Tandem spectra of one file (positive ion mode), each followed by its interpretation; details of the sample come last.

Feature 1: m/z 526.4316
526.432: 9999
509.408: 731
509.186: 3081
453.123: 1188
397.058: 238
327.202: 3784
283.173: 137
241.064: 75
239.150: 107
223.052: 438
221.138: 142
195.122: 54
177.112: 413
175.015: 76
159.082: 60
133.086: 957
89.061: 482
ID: Ion C27H60NO8+, likely [M+NH4]+ of C27H56O8; structure open. It comes off at 1.9 min.
Fragment ions: 327.202: C14H31O8+ | 509.408: C27H57O8+ (NH3 lost) | 526.432: C27H60NO8+ precursor

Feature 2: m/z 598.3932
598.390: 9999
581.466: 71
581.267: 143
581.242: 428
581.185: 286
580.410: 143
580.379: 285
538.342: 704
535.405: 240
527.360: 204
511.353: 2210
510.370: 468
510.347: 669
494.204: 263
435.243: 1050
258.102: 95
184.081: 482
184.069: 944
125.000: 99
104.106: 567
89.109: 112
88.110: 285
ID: Not annotated. It comes off at 2.0 min.

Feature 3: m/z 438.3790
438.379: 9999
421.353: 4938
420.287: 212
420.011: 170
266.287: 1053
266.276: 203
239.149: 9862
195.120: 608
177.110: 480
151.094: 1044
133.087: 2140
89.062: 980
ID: Ion C23H52NO6+, likely [M+NH4]+ of C23H48O6; structure open. Likely class: Organooxygen compounds. It comes off at 2.1 min.
Fragment ions: 239.149: C10H23O6+ | 421.353: C23H49O6+ (NH3 lost) | 438.379: C23H52NO6+ precursor
Structure candidates for C23H48O6 [M+NH4]+, most likely first: 2-[2-[2-[2-(2-tridecoxyethoxy)ethoxy]ethoxy]ethoxy]ethanol, CCCCCCCCCCCCCOCCOCCOCCOCCOCCO: 0.20 | CCCCCCCCCCCC(C)OCCOCCOCCOCCOCCO (in silico): 0.08 | CC(C)CC(C)CCCC(C)CCOCCOCCOCCOCCOCCO: 0.03 | other: 0.69

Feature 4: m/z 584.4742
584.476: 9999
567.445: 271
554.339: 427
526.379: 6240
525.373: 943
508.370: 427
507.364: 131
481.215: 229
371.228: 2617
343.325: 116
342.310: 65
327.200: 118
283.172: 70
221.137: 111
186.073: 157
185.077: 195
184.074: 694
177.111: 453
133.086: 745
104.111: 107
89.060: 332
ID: No confident match or formula. It comes off at 2.3 min.

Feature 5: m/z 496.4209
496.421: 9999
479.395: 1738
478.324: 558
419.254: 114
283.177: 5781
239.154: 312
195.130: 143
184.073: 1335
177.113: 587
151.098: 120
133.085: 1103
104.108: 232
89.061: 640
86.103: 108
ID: Ion C26H58NO7+, likely [M+NH4]+ of C26H54O7; structure open. It comes off at 2.4 min.
Fragment ions: 283.177: C12H27O7+ | 479.395: C26H55O7+ (NH3 lost) | 496.421: C26H58NO7+ precursor
Structure candidates for C26H54O7 [M+NH4]+, most likely first: 3,6,9,12,15,18-Hexaoxadotriacontan-1-ol, CCCCCCCCCCCCCCOCCOCCOCCOCCOCCOCCO: 0.48 | CCCCCCCCCCCCC(C)OCCOCCOCCOCCOCCOCCO (in silico): 0.05 | other: 0.47

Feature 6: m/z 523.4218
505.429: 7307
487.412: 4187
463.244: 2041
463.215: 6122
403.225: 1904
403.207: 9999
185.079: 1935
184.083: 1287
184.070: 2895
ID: Unassigned. It comes off at 2.5 min.

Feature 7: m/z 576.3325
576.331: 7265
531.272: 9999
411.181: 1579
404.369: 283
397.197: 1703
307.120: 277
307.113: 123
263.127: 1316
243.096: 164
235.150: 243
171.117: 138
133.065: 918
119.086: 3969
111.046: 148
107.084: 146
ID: No confident match or formula. It comes off at 2.5 min.

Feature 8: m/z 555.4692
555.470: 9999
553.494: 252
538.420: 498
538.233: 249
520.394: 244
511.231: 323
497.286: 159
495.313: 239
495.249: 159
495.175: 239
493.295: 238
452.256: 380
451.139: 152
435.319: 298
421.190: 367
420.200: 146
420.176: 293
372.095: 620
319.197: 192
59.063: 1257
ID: No annotation. It comes off at 2.8 min.

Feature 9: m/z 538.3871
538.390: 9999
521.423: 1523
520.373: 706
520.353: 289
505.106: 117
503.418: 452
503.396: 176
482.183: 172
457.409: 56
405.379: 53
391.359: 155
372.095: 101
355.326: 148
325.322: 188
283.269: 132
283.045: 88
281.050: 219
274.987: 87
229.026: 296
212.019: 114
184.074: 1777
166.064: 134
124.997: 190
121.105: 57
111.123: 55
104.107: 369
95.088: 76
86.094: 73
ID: Lipid: LPC 19:0 (C27H56NO7P, [M+H]+). The spectrum gives chain length, not branching or attachment site. It comes off at 2.8 min.
Fragment ions: 104.107: C5H14NO+ | 166.064: C12H8N+ | 184.074: C5H15NO4P+ | 391.359: C26H47O2+ | 538.390: C27H57NO7P+ precursor

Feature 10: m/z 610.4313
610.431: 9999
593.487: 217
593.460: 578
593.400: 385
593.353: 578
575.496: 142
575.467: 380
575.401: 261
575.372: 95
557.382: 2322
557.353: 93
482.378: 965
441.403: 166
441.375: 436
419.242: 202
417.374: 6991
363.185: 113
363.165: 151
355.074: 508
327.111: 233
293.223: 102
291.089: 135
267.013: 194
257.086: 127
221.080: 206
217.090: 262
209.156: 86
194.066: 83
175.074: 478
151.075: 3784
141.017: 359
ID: Ion C34H60NO8+, likely [M+NH4]+ of C34H56O8; structure open. It comes off at 3.1 min.
Fragment ions: 151.075: C9H11O2+ | 417.374: C28H49O2+ | 441.375: C30H49O2+ | 482.378: C32H50O3+• | 557.382: C34H53O6+ (2 H2O + NH3 lost) | 610.431: C34H60NO8+ precursor
Structure candidates for C34H56O8 [M+NH4]+, most likely first: Cc1c(OC2OC(C(=O)O)C(O)C(O)C2O)cc2c(c1C)OC(C)(CCCC(C)CCCC(C)CCCC(C)C)CC2 (in silico): 0.19 | other: 0.81

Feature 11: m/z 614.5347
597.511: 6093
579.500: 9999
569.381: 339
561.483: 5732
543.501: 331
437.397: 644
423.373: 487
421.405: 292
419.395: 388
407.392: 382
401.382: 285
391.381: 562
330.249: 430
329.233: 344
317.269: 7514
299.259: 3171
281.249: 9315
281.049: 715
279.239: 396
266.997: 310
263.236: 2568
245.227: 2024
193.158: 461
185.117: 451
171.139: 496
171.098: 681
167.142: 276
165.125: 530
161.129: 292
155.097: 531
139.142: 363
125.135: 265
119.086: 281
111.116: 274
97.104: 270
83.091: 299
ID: Ion C36H72NO6+, likely [M+NH4]+ of C36H68O6; structure open. It comes off at 3.1 min.
Fragment ions: 171.139: C10H19O2+ | 185.117: C10H17O3+ | 193.158: C13H21O+ | 245.227: C18H29+ | 263.236: C18H31O+ | 281.249: C18H33O2+ | 299.259: C18H35O3+ | 317.269: C18H37O4+ | 437.397: C28H53O3+ | 579.500: C36H67O5+ (H2O + NH3 lost) | 597.511: C36H69O6+ (NH3 lost)

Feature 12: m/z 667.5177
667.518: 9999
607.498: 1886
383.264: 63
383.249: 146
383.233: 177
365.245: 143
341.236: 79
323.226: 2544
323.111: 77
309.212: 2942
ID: Unknown. It comes off at 3.2 min.

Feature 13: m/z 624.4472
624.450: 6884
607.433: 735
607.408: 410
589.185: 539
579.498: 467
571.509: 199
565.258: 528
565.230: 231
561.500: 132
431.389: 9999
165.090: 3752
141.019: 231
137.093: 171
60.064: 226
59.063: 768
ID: Ion C35H62NO8+, likely [M+NH4]+ of C35H58O8; structure open. It comes off at 3.4 min.
Fragment ions: 165.090: C10H13O2+ | 431.389: C29H51O2+ | 624.450: C35H62NO8+ precursor
Structure candidates for C35H58O8 [M+NH4]+, most likely first: Cc1c(C)c2c(c(C)c1OC1OC(C(=O)O)C(O)C(O)C1O)CCC(C)(CCCC(C)CCCC(C)CCCC(C)C)O2 (in silico): 0.23 | other: 0.77

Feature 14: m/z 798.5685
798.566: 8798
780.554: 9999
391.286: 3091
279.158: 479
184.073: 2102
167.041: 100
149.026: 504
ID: Ion C44H81NO9P+, likely [M+H]+ of C44H80NO9P; structure open. It comes off at 3.9 min.
Fragment ions: 184.073: C5H15NO4P+ | 279.158: C16H23O4+ | 391.286: C24H39O4+ | 780.554: C44H79NO8P+ (H2O lost) | 798.566: C44H81NO9P+ precursor

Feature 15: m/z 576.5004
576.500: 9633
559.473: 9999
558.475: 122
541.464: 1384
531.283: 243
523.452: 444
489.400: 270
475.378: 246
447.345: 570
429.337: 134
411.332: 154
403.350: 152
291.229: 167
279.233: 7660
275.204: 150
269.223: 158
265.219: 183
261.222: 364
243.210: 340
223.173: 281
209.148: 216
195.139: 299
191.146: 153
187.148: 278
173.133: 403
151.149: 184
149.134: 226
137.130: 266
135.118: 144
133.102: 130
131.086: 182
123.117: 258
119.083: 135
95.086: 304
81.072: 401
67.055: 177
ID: Ion C36H66NO4+, likely [M+NH4]+ of C36H62O4; structure open. Likely class: Fatty Acyls. It comes off at 4.0 min.
Fragment ions: 173.133: C13H17+ | 279.233: C18H31O2+ | 447.345: C28H47O4+ | 523.452: C36H59O2+ (2 H2O + NH3 lost) | 541.464: C36H61O3+ (H2O + NH3 lost) | 559.473: C36H63O4+ (NH3 lost) | 576.500: C36H66NO4+ precursor

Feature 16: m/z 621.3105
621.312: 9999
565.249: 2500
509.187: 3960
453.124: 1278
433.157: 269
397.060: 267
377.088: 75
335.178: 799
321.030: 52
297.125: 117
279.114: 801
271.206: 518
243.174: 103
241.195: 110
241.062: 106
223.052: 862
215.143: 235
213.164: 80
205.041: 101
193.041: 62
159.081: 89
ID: Ion C33H51O7P2+, likely [M+H]+ of C33H50O7P2; structure open. Likely class: Benzene and substituted derivatives. It comes off at 4.6 min.
Fragment ions: 215.143: C15H19O+ | 223.052: C11H12O3P+ | 271.206: C19H27O+ | 397.060: C17H19O7P2+ | 433.157: C19H31O7P2+ | 453.124: C21H27O7P2+ | 509.187: C25H35O7P2+ | 565.249: C29H43O7P2+ (C4H8 lost) | 621.312: C33H51O7P2+ precursor
Structure candidates for C33H50O7P2 [M+H]+, most likely first: CC(C)(C)c1ccc(OP2OCC3(CO2)COP(=O)(Oc2ccc(C(C)(C)C)cc2C(C)(C)C)OC3)c(C(C)(C)C)c1: 0.30 | CC(C)(C)c1ccc(OP2(=O)OCC3(CO2)COP(=O)(c2ccc(C(C)(C)C)cc2C(C)(C)C)OC3)c(C(C)(C)C)c1 (in silico): 0.04 | other: 0.66

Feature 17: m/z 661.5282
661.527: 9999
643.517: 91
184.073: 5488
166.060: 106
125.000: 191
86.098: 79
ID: Lipid: SM 31:1;O2 (C36H73N2O6P, [M+H]+). Sum composition; the individual chains are not resolved. It comes off at 4.6 min.
Fragment ions: 184.073: C5H15NO4P+ | 661.527: C36H74N2O6P+ precursor

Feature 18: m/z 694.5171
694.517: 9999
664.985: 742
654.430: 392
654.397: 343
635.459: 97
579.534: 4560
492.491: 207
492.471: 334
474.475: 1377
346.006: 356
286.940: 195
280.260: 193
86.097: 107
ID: No confident match or formula. It comes off at 5.1 min.

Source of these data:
This injection: method: positive ion mode; run type: pooled QC
Project: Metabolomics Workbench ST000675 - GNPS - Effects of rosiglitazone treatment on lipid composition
